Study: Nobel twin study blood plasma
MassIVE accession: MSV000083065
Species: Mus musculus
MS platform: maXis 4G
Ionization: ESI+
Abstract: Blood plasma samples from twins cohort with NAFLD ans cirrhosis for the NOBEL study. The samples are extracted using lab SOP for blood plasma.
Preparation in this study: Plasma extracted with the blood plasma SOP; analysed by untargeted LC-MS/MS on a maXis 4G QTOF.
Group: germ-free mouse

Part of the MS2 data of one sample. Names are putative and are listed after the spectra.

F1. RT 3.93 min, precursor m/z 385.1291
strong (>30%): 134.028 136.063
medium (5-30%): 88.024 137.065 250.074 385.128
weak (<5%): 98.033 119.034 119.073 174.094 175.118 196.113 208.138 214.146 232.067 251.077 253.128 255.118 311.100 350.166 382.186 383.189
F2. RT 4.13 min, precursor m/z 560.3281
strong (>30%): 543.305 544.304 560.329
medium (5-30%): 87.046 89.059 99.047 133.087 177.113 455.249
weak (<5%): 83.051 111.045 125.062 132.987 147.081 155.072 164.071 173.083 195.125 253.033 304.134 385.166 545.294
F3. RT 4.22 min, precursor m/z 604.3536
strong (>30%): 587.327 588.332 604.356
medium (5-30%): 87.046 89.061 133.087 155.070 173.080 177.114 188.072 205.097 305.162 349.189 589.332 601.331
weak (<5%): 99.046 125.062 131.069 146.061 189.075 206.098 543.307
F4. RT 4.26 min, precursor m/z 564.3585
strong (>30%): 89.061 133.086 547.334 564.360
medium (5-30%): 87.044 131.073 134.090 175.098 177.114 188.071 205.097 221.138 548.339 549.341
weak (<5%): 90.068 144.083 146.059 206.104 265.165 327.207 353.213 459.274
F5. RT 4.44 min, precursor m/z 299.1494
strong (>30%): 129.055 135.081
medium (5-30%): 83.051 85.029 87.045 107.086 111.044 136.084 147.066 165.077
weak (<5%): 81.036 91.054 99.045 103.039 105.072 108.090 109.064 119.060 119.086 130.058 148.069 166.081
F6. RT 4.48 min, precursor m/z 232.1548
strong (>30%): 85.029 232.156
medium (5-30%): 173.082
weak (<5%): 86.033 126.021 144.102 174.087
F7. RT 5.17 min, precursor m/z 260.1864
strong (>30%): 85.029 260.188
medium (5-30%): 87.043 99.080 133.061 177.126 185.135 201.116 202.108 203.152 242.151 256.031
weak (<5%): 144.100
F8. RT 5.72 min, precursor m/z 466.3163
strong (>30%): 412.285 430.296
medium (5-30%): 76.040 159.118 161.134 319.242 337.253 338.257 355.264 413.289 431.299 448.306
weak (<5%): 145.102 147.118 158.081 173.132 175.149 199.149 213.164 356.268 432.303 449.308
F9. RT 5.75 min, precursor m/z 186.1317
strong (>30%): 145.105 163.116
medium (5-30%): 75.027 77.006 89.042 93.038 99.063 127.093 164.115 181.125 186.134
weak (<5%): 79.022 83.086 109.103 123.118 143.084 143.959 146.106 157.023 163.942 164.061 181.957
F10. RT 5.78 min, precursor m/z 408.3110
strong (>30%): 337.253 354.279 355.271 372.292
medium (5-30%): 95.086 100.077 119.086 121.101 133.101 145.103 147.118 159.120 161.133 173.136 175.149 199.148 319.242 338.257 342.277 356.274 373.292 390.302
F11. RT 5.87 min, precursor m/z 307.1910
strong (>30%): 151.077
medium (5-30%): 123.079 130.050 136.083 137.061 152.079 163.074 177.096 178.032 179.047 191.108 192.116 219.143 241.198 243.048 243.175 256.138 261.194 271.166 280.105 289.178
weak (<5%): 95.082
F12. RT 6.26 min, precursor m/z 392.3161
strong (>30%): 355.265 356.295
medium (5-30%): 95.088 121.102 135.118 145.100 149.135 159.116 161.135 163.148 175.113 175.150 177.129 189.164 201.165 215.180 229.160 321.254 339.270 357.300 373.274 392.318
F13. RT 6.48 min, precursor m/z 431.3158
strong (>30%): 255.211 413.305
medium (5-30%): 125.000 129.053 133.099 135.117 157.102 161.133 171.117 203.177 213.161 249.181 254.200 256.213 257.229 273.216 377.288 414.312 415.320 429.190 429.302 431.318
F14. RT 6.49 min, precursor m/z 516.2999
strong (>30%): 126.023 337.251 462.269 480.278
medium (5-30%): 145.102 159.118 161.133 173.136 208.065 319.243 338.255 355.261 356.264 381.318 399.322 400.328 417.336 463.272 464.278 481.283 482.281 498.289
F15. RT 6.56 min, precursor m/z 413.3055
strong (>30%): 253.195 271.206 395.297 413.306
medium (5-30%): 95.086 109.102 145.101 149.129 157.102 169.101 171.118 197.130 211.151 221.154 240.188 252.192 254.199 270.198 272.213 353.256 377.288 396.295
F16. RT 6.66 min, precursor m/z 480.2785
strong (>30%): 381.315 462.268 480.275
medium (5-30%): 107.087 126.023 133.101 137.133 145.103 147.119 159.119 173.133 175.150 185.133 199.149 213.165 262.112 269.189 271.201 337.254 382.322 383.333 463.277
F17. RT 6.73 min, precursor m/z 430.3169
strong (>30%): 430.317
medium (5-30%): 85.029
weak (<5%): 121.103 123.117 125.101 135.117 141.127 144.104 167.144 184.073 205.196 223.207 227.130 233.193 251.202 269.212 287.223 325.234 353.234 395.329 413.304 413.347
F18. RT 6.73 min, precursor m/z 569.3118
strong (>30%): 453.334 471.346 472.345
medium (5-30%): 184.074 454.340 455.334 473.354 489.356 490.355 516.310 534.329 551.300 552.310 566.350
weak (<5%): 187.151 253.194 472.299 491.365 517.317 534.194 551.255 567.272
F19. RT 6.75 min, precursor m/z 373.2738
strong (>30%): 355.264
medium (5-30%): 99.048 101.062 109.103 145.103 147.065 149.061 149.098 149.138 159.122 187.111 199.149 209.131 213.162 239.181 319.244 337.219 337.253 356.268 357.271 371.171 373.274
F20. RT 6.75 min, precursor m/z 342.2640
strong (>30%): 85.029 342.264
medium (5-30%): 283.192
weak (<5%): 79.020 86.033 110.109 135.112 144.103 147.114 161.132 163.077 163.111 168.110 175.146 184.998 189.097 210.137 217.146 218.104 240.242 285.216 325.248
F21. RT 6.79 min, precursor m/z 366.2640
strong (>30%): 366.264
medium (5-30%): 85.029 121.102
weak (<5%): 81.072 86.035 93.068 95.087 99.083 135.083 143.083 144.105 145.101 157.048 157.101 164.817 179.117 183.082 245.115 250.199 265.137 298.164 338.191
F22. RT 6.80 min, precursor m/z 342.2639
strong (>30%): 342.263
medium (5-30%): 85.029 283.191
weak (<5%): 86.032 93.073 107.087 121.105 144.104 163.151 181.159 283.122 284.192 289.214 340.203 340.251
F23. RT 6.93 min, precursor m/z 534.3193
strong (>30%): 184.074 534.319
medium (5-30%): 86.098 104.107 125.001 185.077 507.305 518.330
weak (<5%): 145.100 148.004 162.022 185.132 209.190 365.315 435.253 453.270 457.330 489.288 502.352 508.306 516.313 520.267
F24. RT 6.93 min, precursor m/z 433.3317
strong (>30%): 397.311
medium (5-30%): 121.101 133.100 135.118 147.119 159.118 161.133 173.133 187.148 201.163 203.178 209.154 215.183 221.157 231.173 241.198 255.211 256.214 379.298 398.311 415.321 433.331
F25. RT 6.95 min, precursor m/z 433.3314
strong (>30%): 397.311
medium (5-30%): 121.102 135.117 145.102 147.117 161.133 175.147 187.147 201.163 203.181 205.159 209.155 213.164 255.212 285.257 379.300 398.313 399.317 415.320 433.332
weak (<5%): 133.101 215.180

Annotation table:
F1 (385.1291): [M+H]+ of C14H20N6O5S. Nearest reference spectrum S-adenosylhomocysteine, Nc1ncnc2c1ncn2C1OC(CSCCC(N)C(=O)O)C(O)C1O; the fit is partial, so an isomer is as likely. Class: 5-deoxyribonucleosides.
Fragment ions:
- 134.028: C4H8NO2S+
- 136.063: C5H6N5+
- 232.067: C10H10N5S+
- 250.074: C13H8N5O+
- 385.128: C14H21N6O5S+ precursor
F2 (560.3281): Likely formula C24H46O13 ([M+NH4]+, ion C24H50NO13+). (p = 0.92).
Ranked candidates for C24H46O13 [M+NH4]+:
- OCCOCCOCCOCCOCCOC1COC2C(OCCOCCOCCOCCO)COC12 (in silico) (9%)
- OCCOCCOCCOCCOCCOC=COC=COCCOCCOCCOCCOCCO (in silico) (7%)
- not listed (84%)
Fragment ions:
- 89.059: C4H9O2+
- 111.045: C6H7O2+
- 133.087: C6H13O3+
- 147.081: C10H11O+
- 155.072: C8H11O3+
- 164.071: C9H10NO2+
- 177.113: C8H17O4+
- 455.249: C20H39O11+
- 543.305: C24H47O13+
- 560.329: C24H50NO13+ precursor
F3 (604.3536): Likely formula C26H50O14 ([M+NH4]+, ion C26H54NO14+). (p = 0.92).
Fragment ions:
- 87.046: C4H7O2+
- 89.061: C4H9O2+
- 133.087: C6H13O3+
- 188.072: C11H10NO2+
- 305.162: C14H25O7+
- 587.327: C26H51O14+
- 604.356: C26H54NO14+ precursor
F4 (564.3585): Level 3: C24H50O13 | [M+NH4]+ | dodecaethylene glycol or isomer | OCCOCCOCCOCCOCCOCCOCCOCCOCCOCCOCCOCCO. Class: Organooxygen compounds.
Fragment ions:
- 87.044: C4H7O2+
- 89.061: C4H9O2+
- 133.086: C6H13O3+
- 175.098: C8H15O4+
- 177.114: C8H17O4+
- 265.165: C12H25O6+
- 547.334: C24H51O13+
- 564.360: C24H54NO13+ precursor
F5 (299.1494): Likely formula C15H22O6 ([M+H]+, ion C15H23O6+).
Ranked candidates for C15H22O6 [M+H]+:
- Cc1ccc(C2OCC(O)C(C(O)C(O)CO)O2)cc1C (17%)
- Cc1ccc(C2OC(CO)C(O)C(C(O)CO)O2)cc1C (8%)
- Cc1ccc(C2OCC(O)C(C(O)C(O)CO)O2)c(C)c1 (6%)
- not listed (69%)
Fragment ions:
- 85.029: C4H5O2+
- 87.045: C4H7O2+
- 99.045: C5H7O2+
- 107.086: C8H11+
- 111.044: C6H7O2+
- 129.055: C6H9O3+
- 135.081: C9H11O+
- 147.066: C6H11O4+
- 165.077: C6H13O5+
F6 (232.1548): CAR 4:0, C11H21NO4, [M+H]+ (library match). Branching and the place of the chain on the backbone are not determined. Compound class: acylcarnitine.
Fragment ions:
- 85.029: C4H5O2+
- 173.082: C8H13O4+
- 232.156: C11H22NO4+ precursor
F7 (260.1864): Ion formula C13H26NO4+; adduct and structure open.
Fragment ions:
- 85.029: C4H5O2+
- 99.080: C6H11O+
- 202.108: C9H16NO4+
- 260.188: C13H26NO4+ precursor
F8 (466.3163): Level 3: C26H43NO6 | [M+H]+ | glycohyocholic acid or isomer | C1(O)C(O)C2CC(O)CCC2(C)C2CCC3(C)C(C(C)CCC(=O)NCC(=O)O)CCC3C12. Compound class: Lipids and lipid-like molecules > Steroids and steroid derivatives.
Fragment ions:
- 76.040: C2H6NO2+
- 319.242: C24H31+
- 337.253: C24H33O+
- 355.264: C24H35O2+
- 412.285: C26H38NO3+
- 430.296: C26H40NO4+
- 448.306: C26H42NO5+
F9 (186.1317): Unknown.
F10 (408.3110): Likely formula C24H41NO4 ([M+H]+, ion C24H42NO4+). Likely class: Steroids and steroid derivatives.
Ranked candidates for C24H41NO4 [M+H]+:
- CC(CCC(N)=O)C1CCC2C3C(O)CC4CC(O)CCC4(C)C3CC(O)C12C (13%)
- CC(CCC(N)=O)C1CCC2C3C(O)C(O)C4CC(O)CCC4(C)C3CCC12C (in silico) (11%)
- not listed (76%)
Fragment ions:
- 95.086: C7H11+
- 100.077: C5H10NO+
- 119.086: C9H11+
- 133.101: C10H13+
- 145.103: C11H13+
- 147.118: C11H15+
- 161.133: C12H17+
- 175.149: C13H19+
- 337.253: C24H33O+
- 354.279: C24H36NO+
- 372.292: C24H38NO2+
- 390.302: C24H40NO3+
F11 (307.1910): Ion formula C18H27O4+; adduct and structure open.
Ranked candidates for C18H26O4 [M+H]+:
- 5'-Carboxy-gamma-chromanol, Cc1c(O)cc2c(c1C)OC(C)(CCCC(C)C(=O)O)CC2 (32%)
- not listed (68%)
Fragment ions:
- 137.061: C8H9O2+
- 151.077: C9H11O2+
- 191.108: C12H15O2+
- 243.175: C17H23O+
F12 (392.3161): Likely formula C24H41NO3 ([M+H]+, ion C24H42NO3+). Likely class: Steroids and steroid derivatives. (p = 0.95).
Ranked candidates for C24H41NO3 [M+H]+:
- CC(CCC(N)=O)C1CCC2C3C(O)CC4CC(O)CCC4(C)C3CCC12C (16%)
- CC(CCC(N)=O)C1CCC2C3CC(O)C4CC(O)CCC4(C)C3CCC12C (in silico) (11%)
- CC(CCC(N)=O)C1CCC2C3CCC4CC(O)CCC4(C)C3CC(O)C12C (8%)
- not listed (65%)
Fragment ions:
- 121.102: C9H13+
- 135.118: C10H15+
- 163.148: C12H19+
- 175.113: C12H15O+
- 175.150: C13H19+
- 177.129: C12H17O+
- 189.164: C14H21+
- 201.165: C15H21+
- 215.180: C16H23+
- 339.270: C24H35O+
- 356.295: C24H38NO+
- 392.318: C24H42NO3+ precursor
F13 (431.3158): Ion formula C27H43O4+; adduct and structure open.
Fragment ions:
- 135.117: C10H15+
- 157.102: C12H13+
- 161.133: C12H17+
- 171.117: C13H15+
- 255.211: C19H27+
- 257.229: C19H29+
- 377.288: C27H37O+
- 413.305: C27H41O3+
- 431.318: C27H43O4+ precursor
F14 (516.2999): taurohyocholic acid, CC(CCC(=O)NCCS(=O)(=O)O)C1CCC2C3C(O)C(O)C4CC(O)CCC4(C)C3CCC12C or a close isomer (C26H45NO7S, [M+H]+). Likely class: Steroids and steroid derivatives. (p = 0.93).
Ranked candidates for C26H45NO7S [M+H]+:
- taurohyocholic acid, CC(CCC(=O)NCCS(=O)(=O)O)C1CCC2C3C(O)C(O)C4CC(O)CCC4(C)C3CCC12C (37%)
- CC(CCC(=O)NCCS(=O)(=O)O)C1CCC2C3CC(O)C4CC(O)CCC4(C)C3CC(O)C12C (7%)
- CC(CCC(=O)NCCS(=O)(=O)O)C1CCC2C3(O)CCC4CC(O)CCC4(C)C3CC(O)C12C (5%)
- not listed (51%)
Fragment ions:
- 126.023: C2H8NO3S+
- 145.102: C11H13+
- 159.118: C12H15+
- 161.133: C12H17+
- 208.065: C7H14NO4S+
- 319.243: C24H31+
- 400.328: C23H46NO2S+
- 462.269: C26H40NO4S+
- 480.278: C26H42NO5S+
- 498.289: C26H44NO6S+
F15 (413.3055): Ion formula C27H41O3+; adduct and structure open. Likely class: Steroids and steroid derivatives. (p = 1.00).
Fragment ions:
- 95.086: C7H11+
- 109.102: C8H13+
- 145.101: C11H13+
- 157.102: C12H13+
- 171.118: C13H15+
- 221.154: C14H21O2+
- 240.188: C18H24+•
- 253.195: C19H25+
- 270.198: C19H26O+•
- 271.206: C19H27O+
- 377.288: C27H37O+
- 395.297: C27H39O2+
- 413.306: C27H41O3+ precursor
F16 (480.2785): Ion formula C26H42NO5S+; adduct and structure open. Likely class: Steroids and steroid derivatives. (p = 0.99).
Fragment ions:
- 107.087: C8H11+
- 126.023: C2H8NO3S+
- 133.101: C10H13+
- 137.133: C10H17+
- 145.103: C11H13+
- 147.119: C11H15+
- 173.133: C13H17+
- 175.150: C13H19+
- 185.133: C14H17+
- 199.149: C15H19+
- 213.165: C16H21+
- 262.112: C11H20NO4S+
- 337.254: C24H33O+
- 462.268: C26H40NO4S+
- 463.277: C26H41NO4S+•
- 480.275: C26H42NO5S+ precursor
F17 (430.3169): Level 3: CAR 16:1;O2 | C23H43NO6 | [M+H]+.
Fragment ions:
- 85.029: C4H5O2+
- 121.103: C9H13+
- 123.117: C9H15+
- 135.117: C10H15+
- 144.104: C7H14NO2+
- 167.144: C11H19O+
- 205.196: C15H25+
- 223.207: C15H27O+
- 227.130: C12H19O4+
- 251.202: C16H27O2+
- 269.212: C16H29O3+
- 287.223: C16H31O4+
- 353.234: C20H33O5+
- 430.317: C23H44NO6+ precursor
F18 (569.3118): Likely formula C28H50O8S ([M+Na]+, ion C28H50NaO8S+). Likely class: Steroids and steroid derivatives.
Fragment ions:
- 184.074: C9H12O4+•
- 471.346: C28H48NaO4+
- 489.356: C28H50NaO5+
F19 (373.2738): Ion formula C24H37O3+; adduct and structure open. (p = 1.00).
Fragment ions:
- 145.103: C11H13+
- 149.061: C9H9O2+
- 199.149: C15H19+
- 239.181: C18H23+
- 319.244: C24H31+
- 337.253: C24H33O+
- 355.264: C24H35O2+
- 373.274: C24H37O3+ precursor
F20 (342.2640): CAR 12:1, C19H35NO4, [M+H]+; acylcarnitine by its class-specific fragments. Double-bond position and branching are not determined.
Fragment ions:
- 85.029: C4H5O2+
- 144.103: C7H14NO2+
- 163.077: C10H11O2+
- 217.146: C11H21O4+
- 283.192: C16H27O4+
- 342.264: C19H36NO4+ precursor
F21 (366.2640): Ion formula C21H36NO4+; adduct and structure open. Likely class: Fatty Acyls.
Fragment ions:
- 85.029: C4H5O2+
- 121.102: C9H13+
- 145.101: C11H13+
- 157.101: C12H13+
- 183.082: C13H11O+
- 366.264: C21H36NO4+ precursor
F22 (342.2639): Lipid: CAR 12:1 (C19H35NO4, [M+H]+). The chain is known only by its carbons and double bonds.
Fragment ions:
- 85.029: C4H5O2+
- 144.104: C7H14NO2+
- 181.159: C12H21O+
- 283.191: C16H27O4+
- 342.263: C19H36NO4+ precursor
F23 (534.3193): Ion formula C26H49NO8P+; adduct and structure open. Likely class: Glycerophospholipids. (p = 0.99).
Fragment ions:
- 86.098: C5H12N+
- 104.107: C5H14NO+
- 125.001: C2H6O4P+
- 184.074: C5H15NO4P+
- 209.190: C14H25O+
- 534.319: C26H49NO8P+ precursor
F24 (433.3317): Ion formula C27H45O4+; adduct and structure open. Likely class: Steroids and steroid derivatives.
Fragment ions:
- 121.101: C9H13+
- 135.118: C10H15+
- 147.119: C11H15+
- 159.118: C12H15+
- 161.133: C12H17+
- 173.133: C13H17+
- 209.154: C13H21O2+
- 255.211: C19H27+
- 397.311: C27H41O2+
- 415.321: C27H43O3+
- 433.331: C27H45O4+ precursor
F25 (433.3314): Ion formula C27H45O4+; adduct and structure open. Likely class: Steroids and steroid derivatives. (p = 1.00).
Fragment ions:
- 121.102: C9H13+
- 135.117: C10H15+
- 145.102: C11H13+
- 147.117: C11H15+
- 161.133: C12H17+
- 203.181: C15H23+
- 205.159: C14H21O+
- 209.155: C13H21O2+
- 215.180: C16H23+
- 255.212: C19H27+
- 379.300: C27H39O+
- 397.311: C27H41O2+
- 433.332: C27H45O4+ precursor
